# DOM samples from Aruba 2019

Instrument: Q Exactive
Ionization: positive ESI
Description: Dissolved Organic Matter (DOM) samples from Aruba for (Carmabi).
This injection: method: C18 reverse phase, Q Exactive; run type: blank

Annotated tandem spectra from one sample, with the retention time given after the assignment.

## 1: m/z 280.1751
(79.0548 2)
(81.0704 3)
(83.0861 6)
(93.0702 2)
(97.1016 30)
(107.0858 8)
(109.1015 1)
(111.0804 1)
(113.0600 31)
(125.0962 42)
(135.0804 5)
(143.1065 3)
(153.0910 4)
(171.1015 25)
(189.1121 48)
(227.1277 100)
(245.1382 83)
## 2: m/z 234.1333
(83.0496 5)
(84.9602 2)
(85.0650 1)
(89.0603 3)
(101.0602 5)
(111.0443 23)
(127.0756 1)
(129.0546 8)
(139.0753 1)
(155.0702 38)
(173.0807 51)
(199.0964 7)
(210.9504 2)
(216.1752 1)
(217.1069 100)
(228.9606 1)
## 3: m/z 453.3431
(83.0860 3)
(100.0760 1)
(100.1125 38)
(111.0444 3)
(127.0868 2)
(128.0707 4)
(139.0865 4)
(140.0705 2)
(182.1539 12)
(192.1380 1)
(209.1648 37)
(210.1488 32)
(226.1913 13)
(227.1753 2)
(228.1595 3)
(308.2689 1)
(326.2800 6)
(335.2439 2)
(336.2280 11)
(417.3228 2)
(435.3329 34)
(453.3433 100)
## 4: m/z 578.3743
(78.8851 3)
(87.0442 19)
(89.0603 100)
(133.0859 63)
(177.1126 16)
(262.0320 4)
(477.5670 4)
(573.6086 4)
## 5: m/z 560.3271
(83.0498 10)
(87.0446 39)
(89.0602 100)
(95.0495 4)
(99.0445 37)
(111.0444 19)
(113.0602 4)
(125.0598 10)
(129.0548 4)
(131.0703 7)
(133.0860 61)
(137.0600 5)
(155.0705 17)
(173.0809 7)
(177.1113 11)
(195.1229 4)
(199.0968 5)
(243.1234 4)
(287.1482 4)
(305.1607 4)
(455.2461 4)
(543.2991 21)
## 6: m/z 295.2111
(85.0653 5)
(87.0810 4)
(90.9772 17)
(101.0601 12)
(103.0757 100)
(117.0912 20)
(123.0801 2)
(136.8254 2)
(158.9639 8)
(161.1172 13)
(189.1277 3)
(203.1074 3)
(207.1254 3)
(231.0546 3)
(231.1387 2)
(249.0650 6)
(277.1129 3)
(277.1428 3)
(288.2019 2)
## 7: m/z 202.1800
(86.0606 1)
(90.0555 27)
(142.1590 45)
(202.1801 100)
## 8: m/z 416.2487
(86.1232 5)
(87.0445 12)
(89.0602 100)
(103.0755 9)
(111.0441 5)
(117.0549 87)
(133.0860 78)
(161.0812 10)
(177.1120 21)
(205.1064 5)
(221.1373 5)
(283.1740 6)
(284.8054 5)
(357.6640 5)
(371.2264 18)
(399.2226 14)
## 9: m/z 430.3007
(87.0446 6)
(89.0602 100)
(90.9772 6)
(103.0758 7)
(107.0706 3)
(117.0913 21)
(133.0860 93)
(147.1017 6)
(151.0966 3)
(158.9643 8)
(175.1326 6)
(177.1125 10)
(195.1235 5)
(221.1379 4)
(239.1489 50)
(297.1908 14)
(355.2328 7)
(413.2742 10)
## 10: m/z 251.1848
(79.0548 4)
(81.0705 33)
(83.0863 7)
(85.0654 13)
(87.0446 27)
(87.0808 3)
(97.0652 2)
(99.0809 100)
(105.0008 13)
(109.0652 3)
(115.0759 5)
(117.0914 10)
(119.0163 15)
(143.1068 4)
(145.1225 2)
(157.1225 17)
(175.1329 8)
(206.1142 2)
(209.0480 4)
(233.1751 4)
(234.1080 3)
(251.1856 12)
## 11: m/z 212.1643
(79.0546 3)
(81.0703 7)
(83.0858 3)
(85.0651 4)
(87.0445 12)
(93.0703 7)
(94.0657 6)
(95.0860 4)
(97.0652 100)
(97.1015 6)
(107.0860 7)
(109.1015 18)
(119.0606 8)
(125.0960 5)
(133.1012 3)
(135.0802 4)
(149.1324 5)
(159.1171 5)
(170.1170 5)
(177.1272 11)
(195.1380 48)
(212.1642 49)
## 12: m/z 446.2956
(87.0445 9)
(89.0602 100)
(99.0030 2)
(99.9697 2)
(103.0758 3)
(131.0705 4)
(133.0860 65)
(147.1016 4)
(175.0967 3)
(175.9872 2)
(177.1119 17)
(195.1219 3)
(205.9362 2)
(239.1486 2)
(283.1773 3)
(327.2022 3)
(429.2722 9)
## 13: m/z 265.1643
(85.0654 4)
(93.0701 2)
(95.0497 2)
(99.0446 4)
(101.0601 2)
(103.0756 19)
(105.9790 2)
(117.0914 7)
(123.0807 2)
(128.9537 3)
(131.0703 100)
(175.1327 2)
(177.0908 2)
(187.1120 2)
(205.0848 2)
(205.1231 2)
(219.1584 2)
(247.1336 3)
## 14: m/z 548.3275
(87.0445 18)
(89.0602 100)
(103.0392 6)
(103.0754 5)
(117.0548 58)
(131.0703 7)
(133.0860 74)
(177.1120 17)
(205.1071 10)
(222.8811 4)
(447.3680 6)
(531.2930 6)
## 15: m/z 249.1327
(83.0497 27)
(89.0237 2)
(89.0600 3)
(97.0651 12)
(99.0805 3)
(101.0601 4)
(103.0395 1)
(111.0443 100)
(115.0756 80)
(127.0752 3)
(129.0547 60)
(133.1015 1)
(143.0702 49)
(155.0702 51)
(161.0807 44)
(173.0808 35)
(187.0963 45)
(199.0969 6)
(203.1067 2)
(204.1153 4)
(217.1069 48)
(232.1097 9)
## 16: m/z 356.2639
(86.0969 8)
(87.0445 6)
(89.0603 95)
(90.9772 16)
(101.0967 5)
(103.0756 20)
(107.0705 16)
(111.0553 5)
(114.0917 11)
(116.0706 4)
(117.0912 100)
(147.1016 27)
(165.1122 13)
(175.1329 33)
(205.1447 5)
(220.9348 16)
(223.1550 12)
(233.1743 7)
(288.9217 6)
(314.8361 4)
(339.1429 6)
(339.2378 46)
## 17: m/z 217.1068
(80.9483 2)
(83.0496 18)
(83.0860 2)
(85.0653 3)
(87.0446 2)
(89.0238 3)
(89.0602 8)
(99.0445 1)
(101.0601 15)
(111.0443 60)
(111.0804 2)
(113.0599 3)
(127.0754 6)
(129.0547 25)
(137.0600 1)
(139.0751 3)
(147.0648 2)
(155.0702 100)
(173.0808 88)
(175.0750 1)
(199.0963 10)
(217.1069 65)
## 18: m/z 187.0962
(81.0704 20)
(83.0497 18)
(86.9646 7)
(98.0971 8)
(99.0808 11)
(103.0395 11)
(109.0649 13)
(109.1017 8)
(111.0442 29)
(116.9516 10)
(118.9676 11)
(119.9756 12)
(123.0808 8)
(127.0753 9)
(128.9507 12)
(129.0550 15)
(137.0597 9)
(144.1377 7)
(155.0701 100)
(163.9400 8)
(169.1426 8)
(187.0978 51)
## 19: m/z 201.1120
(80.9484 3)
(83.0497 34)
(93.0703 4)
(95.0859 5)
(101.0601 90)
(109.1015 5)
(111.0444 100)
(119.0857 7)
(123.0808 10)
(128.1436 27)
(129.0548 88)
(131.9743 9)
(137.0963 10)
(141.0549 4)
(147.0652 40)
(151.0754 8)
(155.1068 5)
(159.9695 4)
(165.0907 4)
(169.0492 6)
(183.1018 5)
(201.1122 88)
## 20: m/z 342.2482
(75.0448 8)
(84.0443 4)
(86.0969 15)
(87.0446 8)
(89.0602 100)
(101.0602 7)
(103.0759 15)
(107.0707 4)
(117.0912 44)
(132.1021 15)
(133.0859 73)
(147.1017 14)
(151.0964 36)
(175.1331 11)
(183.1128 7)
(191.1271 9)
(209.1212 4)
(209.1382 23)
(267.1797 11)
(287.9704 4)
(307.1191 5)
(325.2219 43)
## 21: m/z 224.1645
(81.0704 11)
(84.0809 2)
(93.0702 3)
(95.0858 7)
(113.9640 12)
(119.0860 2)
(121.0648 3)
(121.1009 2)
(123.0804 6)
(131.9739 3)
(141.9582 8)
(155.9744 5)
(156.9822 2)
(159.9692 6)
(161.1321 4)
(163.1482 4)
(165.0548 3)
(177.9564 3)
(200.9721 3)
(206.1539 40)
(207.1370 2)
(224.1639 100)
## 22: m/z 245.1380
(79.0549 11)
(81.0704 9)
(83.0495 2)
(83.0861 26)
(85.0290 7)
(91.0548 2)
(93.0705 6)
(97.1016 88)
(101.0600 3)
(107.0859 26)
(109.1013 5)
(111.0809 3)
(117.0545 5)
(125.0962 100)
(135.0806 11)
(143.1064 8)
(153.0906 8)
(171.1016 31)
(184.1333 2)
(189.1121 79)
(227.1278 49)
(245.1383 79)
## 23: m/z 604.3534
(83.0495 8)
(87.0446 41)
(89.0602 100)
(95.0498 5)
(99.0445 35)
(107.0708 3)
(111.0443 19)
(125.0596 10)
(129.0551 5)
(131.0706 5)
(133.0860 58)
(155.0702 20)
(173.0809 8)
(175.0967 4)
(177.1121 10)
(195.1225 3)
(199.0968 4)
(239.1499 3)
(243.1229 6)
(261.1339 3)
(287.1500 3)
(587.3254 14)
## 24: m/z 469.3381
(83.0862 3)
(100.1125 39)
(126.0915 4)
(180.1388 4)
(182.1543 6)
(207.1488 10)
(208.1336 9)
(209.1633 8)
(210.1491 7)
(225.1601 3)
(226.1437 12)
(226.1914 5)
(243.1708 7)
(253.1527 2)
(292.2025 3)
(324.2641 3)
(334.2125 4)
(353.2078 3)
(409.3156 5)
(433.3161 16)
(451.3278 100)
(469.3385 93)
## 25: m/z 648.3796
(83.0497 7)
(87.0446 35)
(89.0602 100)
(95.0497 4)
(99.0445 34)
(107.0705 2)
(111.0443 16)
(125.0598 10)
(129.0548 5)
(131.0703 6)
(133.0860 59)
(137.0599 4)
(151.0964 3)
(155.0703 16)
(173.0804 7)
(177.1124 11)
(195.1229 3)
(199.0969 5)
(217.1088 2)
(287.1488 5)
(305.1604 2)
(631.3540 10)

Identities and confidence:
1 (280.1751): Likely formula C12H22O6 ([M+NH4]+, ion C12H26NO6+). Retention time: 5.0 min.
Assigned peaks: 83.0861 C6H11+ (loss of C6H15NO6); 97.1016 C7H13+ (loss of C5H13NO6); 107.0858 C8H11+ (loss of C4H15NO6); 113.0600 C6H9O2+ (loss of C6H17NO4); 125.0962 C8H13O+ (loss of C4H13NO5); 135.0804 C9H11O+ (loss of C3H15NO5); 153.0910 C9H13O2+ (loss of C3H13NO4); 171.1015 C9H15O3+ (loss of C3H11NO3); 189.1121 C9H17O4+ (loss of C3H9NO2); 227.1277 C12H19O4+ (loss of 2 H2O + NH3); 245.1382 C12H21O5+ (loss of H2O + NH3)
2 (234.1333): Ion formula C10H20NO5+; adduct and structure open. Retention time: 4.5 min.
Assigned peaks: 83.0496 C5H7O+ (loss of C5H13NO4); 101.0602 C5H9O2+ (loss of C5H11NO3); 111.0443 C6H7O2+ (loss of C4H13NO3); 129.0546 C6H9O3+ (loss of C4H11NO2); 155.0702 C8H11O3+ (loss of C2H9NO2); 173.0807 C8H13O4+ (loss of C2H7NO); 199.0964 C10H15O4+ (loss of H2O + NH3); 217.1069 C10H17O5+ (loss of NH3)
3 (453.3431): Ion formula C24H45N4O4+; adduct and structure open. Likely class: Lactams. Retention time: 4.6 min.
Assigned peaks: 83.0860 C6H11+; 100.1125 C6H14N+; 111.0444 C6H7O2+; 127.0868 C6H11N2O+; 128.0707 C6H10NO2+; 139.0865 C7H11N2O+; 140.0705 C7H10NO2+; 182.1539 C11H20NO+; 209.1648 C12H21N2O+; 210.1488 C12H20NO2+; 226.1913 C12H24N3O+; 227.1753 C12H23N2O2+; 228.1595 C12H22NO3+; 326.2800 C18H36N3O2+ (loss of C6H9NO2); 335.2439 C18H31N4O2+ (loss of C6H14O2); 336.2280 C18H30N3O3+ (loss of C6H15NO); 417.3228 C24H41N4O2+ (loss of 2 H2O); 435.3329 C24H43N4O3+ (loss of H2O); 453.3433 precursor
4 (578.3743): Likely formula C25H52O13 ([M+NH4]+, ion C25H56NO13+). Retention time: 4.8 min.
Assigned peaks: 87.0442 C4H7O2+; 89.0603 C4H9O2+; 133.0859 C6H13O3+; 177.1126 C8H17O4+
Structure candidates for C25H52O13 [M+NH4]+, most likely first: COCCOCCOCCOCCOCCOCCOCCOCCOCCOCCOCCOCCO: 19%; CC(O)COCCOCCOCCOCCOCCOCCOCCOCCOCCOCCOCCO: 11%; not listed: 70%
5 (560.3271): Likely formula C24H46O13 ([M+NH4]+, ion C24H50NO13+). Retention time: 4.2 min.
Assigned peaks: 83.0498 C5H7O+; 87.0446 C4H7O2+; 89.0602 C4H9O2+; 95.0495 C6H7O+; 99.0445 C5H7O2+; 111.0444 C6H7O2+; 125.0598 C7H9O2+; 129.0548 C6H9O3+; 131.0703 C6H11O3+; 133.0860 C6H13O3+; 137.0600 C8H9O2+; 155.0705 C8H11O3+; 173.0809 C8H13O4+; 199.0968 C10H15O4+; 305.1607 C14H25O7+
6 (295.2111): Likely formula C14H30O6 ([M+H]+, ion C14H31O6+). Retention time: 4.9 min.
Assigned peaks: 85.0653 C5H9O+; 101.0601 C5H9O2+ (loss of C9H22O4); 103.0757 C5H11O2+ (loss of C9H20O4); 117.0912 C6H13O2+ (loss of C8H18O4); 161.1172 C8H17O3+ (loss of C6H14O3)
Structure candidates for C14H30O6 [M+H]+, most likely first: CC(O)COC(C)COC(C)COC(C)COCCO (in silico): 7%; OCCCOCCCOCCCOCCCOCCO (in silico): 6%; not listed: 87%
7 (202.1800): Likely formula C11H23NO2 ([M+H]+, ion C11H24NO2+). Likely class: Carboxylic acids and derivatives. Retention time: 5.1 min.
Assigned peaks: 90.0555 C3H8NO2+ (loss of C8H16); 142.1590 C9H20N+ (loss of C2H4O2); 202.1801 precursor
8 (416.2487): Likely formula C17H34O10 ([M+NH4]+, ion C17H38NO10+). Retention time: 4.3 min.
Assigned peaks: 87.0445 C4H7O2+; 89.0602 C4H9O2+; 103.0755 C5H11O2+; 111.0441 C6H7O2+; 117.0549 C5H9O3+; 133.0860 C6H13O3+; 161.0812 C7H13O4+; 177.1120 C8H17O4+; 205.1064 C9H17O5+; 399.2226 C17H35O10+ (loss of NH3)
Structure candidates for C17H34O10 [M+NH4]+, most likely first: O=COCCOCCOCCOCCOCCOCCOCCOCCO (in silico): 20%; not listed: 80%
9 (430.3007): Likely formula C19H40O9 ([M+NH4]+, ion C19H44NO9+). Likely class: Organooxygen compounds. Retention time: 5.0 min.
Assigned peaks: 87.0446 C4H7O2+; 89.0602 C4H9O2+; 103.0758 C5H11O2+; 117.0913 C6H13O2+; 133.0860 C6H13O3+; 147.1017 C7H15O3+; 175.1326 C9H19O3+; 177.1125 C8H17O4+; 195.1235 C8H19O5+; 221.1379 C10H21O5+; 239.1489 C10H23O6+ (loss of C9H21NO3); 297.1908 C13H29O7+ (loss of C6H15NO2); 355.2328 C16H35O8+ (loss of C3H9NO); 413.2742 C19H41O9+ (loss of NH3)
10 (251.1848): Likely formula C12H26O5 ([M+H]+, ion C12H27O5+). Likely class: Organooxygen compounds. Retention time: 4.7 min.
Assigned peaks: 79.0548 C6H7+ (loss of C6H20O5); 81.0705 C6H9+ (loss of C6H18O5); 83.0863 C6H11+ (loss of C6H16O5); 85.0654 C5H9O+ (loss of C7H18O4); 87.0446 C4H7O2+ (loss of C8H20O3); 99.0809 C6H11O+ (loss of C6H16O4); 115.0759 C6H11O2+ (loss of C6H16O3); 117.0914 C6H13O2+ (loss of C6H14O3); 157.1225 C9H17O2+ (loss of C3H10O3); 175.1329 C9H19O3+ (loss of C3H8O2); 233.1751 C12H25O4+ (loss of H2O); 251.1856 precursor
Structure candidates for C12H26O5 [M+H]+, most likely first: 2,2'-(Oxydimethanediyl)bis(2-ethylpropane-1,3-diol), CCC(CO)(CO)COCC(CC)(CO)CO: 6%; CCC(CO)(COCC(C)O)COCC(C)O (in silico): 6%; not listed: 88%
11 (212.1643): Ion formula C12H22NO2+; adduct and structure open. Retention time: 4.5 min.
Assigned peaks: 81.0703 C6H9+ (loss of C6H13NO2); 85.0651 C5H9O+ (loss of C7H13NO); 87.0445 C4H7O2+ (loss of C8H15N); 93.0703 C7H9+ (loss of C5H13NO2); 94.0657 C6H8N+ (loss of C6H14O2); 97.0652 C6H9O+ (loss of C6H13NO); 97.1015 C7H13+ (loss of C5H9NO2); 107.0860 C8H11+ (loss of C4H11NO2); 109.1015 C8H13+ (loss of C4H9NO2); 125.0960 C8H13O+ (loss of C4H9NO); 149.1324 C11H17+ (loss of CH5NO2); 159.1171 C12H15+ (loss of 2 H2O + NH3); 170.1170 C9H16NO2+ (loss of C3H6); 177.1272 C12H17O+ (loss of H2O + NH3); 195.1380 C12H19O2+ (loss of NH3); 212.1642 precursor
12 (446.2956): Likely formula C19H40O10 ([M+NH4]+, ion C19H44NO10+). Likely class: Organooxygen compounds. Retention time: 4.2 min.
Assigned peaks: 87.0445 C4H7O2+; 89.0602 C4H9O2+; 131.0705 C6H11O3+; 133.0860 C6H13O3+; 177.1119 C8H17O4+
Structure candidates for C19H40O10 [M+NH4]+, most likely first: CC(O)COCCOCCOCCOCCOCCOCCOCCOCCO: 27%; CC(CO)OCCOCCOCCOCCOCCOCCOCCOCCO (in silico): 9%; nonaethylene glycol monomethyl ether, COCCOCCOCCOCCOCCOCCOCCOCCOCCO: 7%; OCCCOCCOCCOCCOCCOCCOCCOCCOCCO (in silico): 4%; not listed: 53%
13 (265.1643): Likely formula C12H24O6 ([M+H]+, ion C12H25O6+). Retention time: 4.6 min.
Assigned peaks: 85.0654 C5H9O+ (loss of C7H16O5); 103.0756 C5H11O2+ (loss of C7H14O4); 117.0914 C6H13O2+ (loss of C6H12O4); 131.0703 C6H11O3+ (loss of C6H14O3)
Structure candidates for C12H24O6 [M+H]+, most likely first: CC(O)COC(C)COC(C)COC(C)C(=O)O (in silico): 15%; 2-[2-(2-hydroxypropoxy)propoxy]propyl 2-hydroxypropanoate, CC(O)COC(C)COC(C)COC(=O)C(C)O: 5%; 18-Crown-6, C1COCCOCCOCCOCCOCCO1: 3%; not listed: 77%
14 (548.3275): Likely formula C23H46O13 ([M+NH4]+, ion C23H50NO13+). Likely class: Carboxylic acids and derivatives. Retention time: 4.9 min.
Assigned peaks: 87.0445 C4H7O2+; 89.0602 C4H9O2+; 103.0392 C4H7O3+; 103.0754 C5H11O2+; 117.0548 C5H9O3+; 131.0703 C6H11O3+; 133.0860 C6H13O3+; 177.1120 C8H17O4+; 205.1071 C9H17O5+
Structure candidates for C23H46O13 [M+NH4]+, most likely first: O=C(O)CCOCCOCCOCCOCCOCCOCCOCCOCCOCCOCCO: 20%; COC(=O)COCCOCCOCCOCCOCCOCCOCCOCCOCCOCCO: 12%; O=COCCOCCOCCOCCOCCOCCOCCOCCOCCOCCOCCO (in silico): 11%; not listed: 57%
15 (249.1327): Likely formula C11H20O6 ([M+H]+, ion C11H21O6+). Retention time: 4.7 min.
Assigned peaks: 83.0497 C5H7O+ (loss of C6H14O5); 97.0651 C6H9O+ (loss of C5H12O5); 111.0443 C6H7O2+ (loss of C5H14O4); 115.0756 C6H11O2+ (loss of C5H10O4); 129.0547 C6H9O3+ (loss of C5H12O3); 143.0702 C7H11O3+ (loss of C4H10O3); 155.0702 C8H11O3+ (loss of C3H10O3); 161.0807 C7H13O4+ (loss of C4H8O2); 173.0808 C8H13O4+ (loss of C3H8O2); 187.0963 C9H15O4+ (loss of C2H6O2); 199.0969 C10H15O4+ (loss of CH6O2); 217.1069 C10H17O5+ (loss of CH4O)
Structure candidates for C11H20O6 [M+H]+, most likely first: 6-O-[2-(2-hydroxyethoxy)ethyl] 1-O-methyl hexanedioate, COC(=O)CCCCC(=O)OCCOCCO (in silico): 13%; O=C(O)CCCCCC(=O)OCCOCCO (in silico): 4%; not listed: 83%
16 (356.2639): Likely formula C16H34O7 ([M+NH4]+, ion C16H38NO7+). Likely class: Organooxygen compounds. Retention time: 5.1 min.
Assigned peaks: 87.0445 C4H7O2+; 89.0603 C4H9O2+; 101.0967 C6H13O+; 103.0756 C5H11O2+; 107.0705 C4H11O3+; 117.0912 C6H13O2+; 147.1016 C7H15O3+; 165.1122 C7H17O4+ (loss of C9H21NO3); 175.1329 C9H19O3+ (loss of C7H19NO4); 223.1550 C10H23O5+ (loss of C6H15NO2); 339.2378 C16H35O7+ (loss of NH3)
Structure candidates for C16H34O7 [M+NH4]+, most likely first: CC(CO)OCC(C)OCC(C)OCC(C)OCCOCCO (in silico): 14%; CC(O)COC(C)COC(C)COC(C)COCCOCCO: 11%; OCCCOCCCOCCCOCCCOCCOCCO (in silico): 3%; not listed: 72%
17 (217.1068): Ion formula C10H17O5+; adduct and structure open. Retention time: 4.6 min.
Assigned peaks: 83.0496 C5H7O+ (loss of C5H10O4); 89.0602 C4H9O2+ (loss of C6H8O3); 101.0601 C5H9O2+ (loss of C5H8O3); 111.0443 C6H7O2+ (loss of C4H10O3); 127.0754 C7H11O2+ (loss of C3H6O3); 129.0547 C6H9O3+ (loss of C4H8O2); 155.0702 C8H11O3+ (loss of C2H6O2); 173.0808 C8H13O4+ (loss of C2H4O); 199.0963 C10H15O4+ (loss of H2O); 217.1069 precursor
18 (187.0962): Ion formula C9H15O4+; adduct and structure open. Retention time: 4.8 min.
Assigned peaks: 81.0704 C6H9+ (loss of C3H6O4); 83.0497 C5H7O+ (loss of C4H8O3); 99.0808 C6H11O+ (loss of C3H4O3); 103.0395 C4H7O3+ (loss of C5H8O); 109.0649 C7H9O+ (loss of C2H6O3); 109.1017 C8H13+ (loss of CH2O4); 111.0442 C6H7O2+ (loss of C3H8O2); 123.0808 C8H11O+ (loss of CH2O2 + H2O); 127.0753 C7H11O2+ (loss of C2H4O2); 129.0550 C6H9O3+ (loss of C3H6O); 137.0597 C8H9O2+ (loss of CH6O2); 155.0701 C8H11O3+ (loss of CH4O); 187.0978 precursor
19 (201.1120): Ion formula C10H17O4+; adduct and structure open. Possibly formed in the source. Retention time: 4.5 min.
Assigned peaks: 83.0497 C5H7O+ (loss of C5H10O3); 93.0703 C7H9+ (loss of C3H8O4); 95.0859 C7H11+ (loss of C3H6O4); 101.0601 C5H9O2+ (loss of C5H8O2); 109.1015 C8H13+ (loss of C2H4O4); 111.0444 C6H7O2+ (loss of C4H10O2); 119.0857 C9H11+ (loss of CH6O4); 123.0808 C8H11O+ (loss of C2H6O3); 129.0548 C6H9O3+ (loss of C4H8O); 137.0963 C9H13O+ (loss of CH2O2 + H2O); 141.0549 C7H9O3+ (loss of C3H8O); 147.0652 C6H11O4+ (loss of C4H6); 151.0754 C9H11O2+ (loss of CH6O2); 155.1068 C9H15O2+ (loss of CH2O2); 183.1018 C10H15O3+ (loss of H2O); 201.1122 precursor
20 (342.2482): Likely formula C15H32O7 ([M+NH4]+, ion C15H36NO7+). Likely class: Organooxygen compounds. Retention time: 4.5 min.
Assigned peaks: 75.0448 C3H7O2+; 87.0446 C4H7O2+; 89.0602 C4H9O2+; 101.0602 C5H9O2+; 103.0759 C5H11O2+; 107.0707 C4H11O3+; 117.0912 C6H13O2+; 133.0859 C6H13O3+; 147.1017 C7H15O3+ (loss of C8H21NO4); 151.0964 C6H15O4+ (loss of C9H21NO3); 175.1331 C9H19O3+ (loss of C6H17NO4); 209.1382 C9H21O5+ (loss of C6H15NO2); 267.1797 C12H27O6+ (loss of C3H9NO); 325.2219 C15H33O7+ (loss of NH3)
Structure candidates for C15H32O7 [M+NH4]+, most likely first: OCCCOCCCOCCCOCCOCCOCCO (in silico): 6%; CC(O)COC(C)COC(C)COCCOCCOCCO (in silico): 4%; CC(CO)OCC(C)OCC(C)OCCOCCOCCO (in silico): 4%; not listed: 86%
21 (224.1645): Ion formula C13H22NO2+; adduct and structure open. Retention time: 5.1 min.
Assigned peaks: 81.0704 C6H9+ (loss of C7H13NO2); 84.0809 C5H10N+ (loss of C8H12O2); 93.0702 C7H9+ (loss of C6H13NO2); 95.0858 C7H11+ (loss of C6H11NO2); 119.0860 C9H11+ (loss of C4H11NO2); 121.0648 C8H9O+ (loss of C5H13NO); 121.1009 C9H13+ (loss of C4H9NO2); 123.0804 C8H11O+ (loss of C5H11NO); 161.1321 C12H17+ (loss of CH5NO2); 163.1482 C12H19+ (loss of CH3NO2); 206.1539 C13H20NO+ (loss of H2O); 224.1639 precursor
22 (245.1380): Ion formula C12H21O5+; adduct and structure open. Retention time: 4.9 min.
Assigned peaks: 79.0549 C6H7+ (loss of C6H14O5); 81.0704 C6H9+ (loss of C6H12O5); 83.0861 C6H11+ (loss of C6H10O5); 85.0290 C4H5O2+ (loss of C8H16O3); 93.0705 C7H9+ (loss of C5H12O5); 97.1016 C7H13+ (loss of C5H8O5); 107.0859 C8H11+ (loss of C4H10O5); 109.1013 C8H13+ (loss of C4H8O5); 117.0545 C5H9O3+ (loss of C7H12O2); 125.0962 C8H13O+ (loss of C4H8O4); 135.0806 C9H11O+ (loss of C3H10O4); 143.1064 C8H15O2+ (loss of C4H6O3); 153.0906 C9H13O2+ (loss of C3H8O3); 171.1016 C9H15O3+ (loss of C3H6O2); 189.1121 C9H17O4+ (loss of C3H4O); 227.1278 C12H19O4+ (loss of H2O); 245.1383 precursor
23 (604.3534): Likely formula C26H50O14 ([M+NH4]+, ion C26H54NO14+). Retention time: 4.4 min.
Assigned peaks: 83.0495 C5H7O+; 87.0446 C4H7O2+; 89.0602 C4H9O2+; 95.0498 C6H7O+; 99.0445 C5H7O2+; 111.0443 C6H7O2+; 125.0596 C7H9O2+; 129.0551 C6H9O3+; 131.0706 C6H11O3+; 133.0860 C6H13O3+; 155.0702 C8H11O3+; 173.0809 C8H13O4+; 177.1121 C8H17O4+; 199.0968 C10H15O4+; 243.1229 C12H19O5+
24 (469.3381): Likely formula C24H44N4O5 ([M+H]+, ion C24H45N4O5+). Likely class: Lactams. Retention time: 4.4 min.
Assigned peaks: 100.1125 C6H14N+; 182.1543 C11H20NO+; 207.1488 C12H19N2O+; 208.1336 C12H18NO2+; 210.1491 C12H20NO2+; 226.1437 C12H20NO3+; 226.1914 C12H24N3O+; 243.1708 C12H23N2O3+; 451.3278 C24H43N4O4+ (loss of H2O); 469.3385 precursor
25 (648.3796): Likely formula C28H54O15 ([M+NH4]+, ion C28H58NO15+). Retention time: 4.6 min.
Assigned peaks: 83.0497 C5H7O+; 87.0446 C4H7O2+; 89.0602 C4H9O2+; 95.0497 C6H7O+; 99.0445 C5H7O2+; 111.0443 C6H7O2+; 125.0598 C7H9O2+; 129.0548 C6H9O3+; 131.0703 C6H11O3+; 133.0860 C6H13O3+; 155.0703 C8H11O3+; 173.0804 C8H13O4+; 177.1124 C8H17O4+; 199.0969 C10H15O4+; 287.1488 C14H23O6+; 631.3540 C28H55O15+ (loss of NH3)
Structure candidates for C28H54O15 [M+NH4]+, most likely first: OCCOCCOCCOCCOCCOCCOC1COC2C(OCCOCCOCCOCCOCCO)COC12 (in silico): 14%; not listed: 86%
